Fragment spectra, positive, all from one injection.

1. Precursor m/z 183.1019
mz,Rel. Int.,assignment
90.946,0.02,
93.069,0.05,C7H9+ (C3H6O3 lost)
95.051,0.01,
97.064,0.03,C6H9O+ (C4H6O2 lost)
99.043,0.08,C5H7O2+ (C5H8O lost)
113.059,0.02,
119.086,0.06,C9H11+ (CH2O2 + H2O lost)
123.081,0.09,C8H11O+ (C2H4O2 lost)
125.040,0.03,
125.060,0.23,C7H9O2+ (C3H6O lost)
126.064,0.03,
127.075,0.05,C7H11O2+ (C3H4O lost)
130.048,0.01,
131.002,0.02,
137.096,0.10,C9H13O+ (CH2O2 lost)
138.099,0.02,
141.088,0.05,
147.079,0.04,
155.104,0.09,
159.973,0.02,
165.091,0.43,C10H13O2+ (H2O lost)
183.100,1.00,C10H15O3+ (precursor)
Annotation: Ion C10H15O3+, likely [M+H]+ of C10H14O3; structure open. Retention 83 s.

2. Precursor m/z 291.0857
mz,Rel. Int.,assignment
119.054,0.04,
123.043,0.43,C7H7O2+ (C8H8O4 lost)
124.047,0.08,
127.038,0.03,C6H7O3+ (C9H8O3 lost)
139.039,1.00,C7H7O3+ (C8H8O3 lost)
140.043,0.09,
147.043,0.13,C9H7O2+ (C6H8O4 lost)
151.036,0.05,
161.058,0.05,
165.055,0.14,C9H9O3+ (C6H6O3 lost)
166.058,0.02,
169.053,0.03,
207.064,0.12,C11H11O4+ (C4H4O2 lost)
249.079,0.05,
273.075,0.06,C15H13O5+ (H2O lost)
274.091,0.02,
291.086,0.33,C15H15O6+ (precursor)
Annotation: Neutral formula C15H14O6 ([M+H]+); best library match epicatechin, SMILES Oc1cc(O)c2c(c1)OC(c1ccc(O)c(O)c1)C(O)C2. Could also be 3`,4,4`,5,7-Pentahydroxyflavan (Oc1cc(O)c2c(c1)OC(c1ccc(O)c(O)c1)CC2O). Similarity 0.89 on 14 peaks. Retention 92 s.

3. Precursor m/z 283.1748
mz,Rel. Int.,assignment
87.041,0.05,
89.038,0.03,
89.060,0.77,C4H9O2+ (C8H18O5 lost)
107.067,0.06,
133.085,0.95,C6H13O3+ (C6H14O4 lost)
135.098,0.03,
139.067,0.03,
151.054,0.04,
177.111,0.54,C8H17O4+ (C4H10O3 lost)
178.112,0.04,
179.122,0.04,
183.114,0.03,
195.088,0.03,
195.122,0.04,C8H19O5+ (C4H8O2 lost)
216.008,0.03,
221.138,0.06,
222.157,0.04,
239.153,0.04,
249.074,0.04,
251.199,0.04,
267.057,0.03,
283.174,1.00,C12H27O7+ (precursor)
Annotation: Tentative: Hexaethylene glycol (C12H26O7, [M+H]+), C(COCCOCCOCCO)OCCOCCO, or a close isomer. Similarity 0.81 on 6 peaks. Retention 100 s.

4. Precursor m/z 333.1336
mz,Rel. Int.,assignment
137.060,1.00,C8H9O2+ (C10H12O4 lost)
138.063,0.15,
138.093,0.07,
142.047,0.07,
153.072,0.06,
155.108,0.06,
163.106,0.07,
167.042,0.13,
167.070,1.00,C9H11O3+ (C9H10O3 lost)
168.077,0.08,
176.103,0.08,
181.065,0.07,C13H9O+ (C5H12O5 lost)
211.076,0.11,
213.089,0.07,C14H13O2+ (C4H8O4 lost)
228.081,0.07,
241.115,0.06,
252.077,0.07,
274.064,0.12,
275.103,0.11,
303.121,0.17,C17H19O5+ (CH2O lost)
316.115,0.20,
331.135,0.08,
Annotation: Composition C18H21O6+; not identified further. Retention 116 s.

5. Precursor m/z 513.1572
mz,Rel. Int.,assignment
185.075,0.02,
206.054,0.05,C9H11NaO4+•
207.062,0.03,C9H12NaO4+
207.086,0.02,C8H15O6+
228.131,0.02,
229.156,0.02,C14H22NaO+
251.126,0.11,C14H19O4+
267.084,0.02,C11H16NaO6+
267.115,0.04,
283.153,0.05,C15H23O5+
286.170,0.02,
297.118,0.02,C11H21O9+
299.145,0.02,C13H24NaO6+
329.085,0.08,
369.117,0.03,C17H21O9+ (C4H9NaO4 lost)
446.149,0.02,
449.162,0.02,
451.158,0.05,C20H28NaO10+ (CH2O3 lost)
453.139,0.04,C21H25O11+ (H5NaO2 lost)
483.145,0.02,C20H28NaO12+ (CH2O lost)
511.277,0.02,
513.159,1.00,
Annotation: Ion C21H30NaO13+, likely [M+Na]+ of C21H30O13; structure open. Retention 118 s.
Candidates for C21H30O13 [M+Na]+, with the chance of each: COc1cc(CO)cc(OC)c1OC1OC(COC(=O)CC(C)(O)CC(=O)O)C(O)C(O)C1O (in silico) (13%); COc1cc(OC2OC(COC(=O)CC(C)(O)CC(=O)O)C(O)C(O)C2O)cc(OC)c1OC (in silico) (8%); something else (79%)
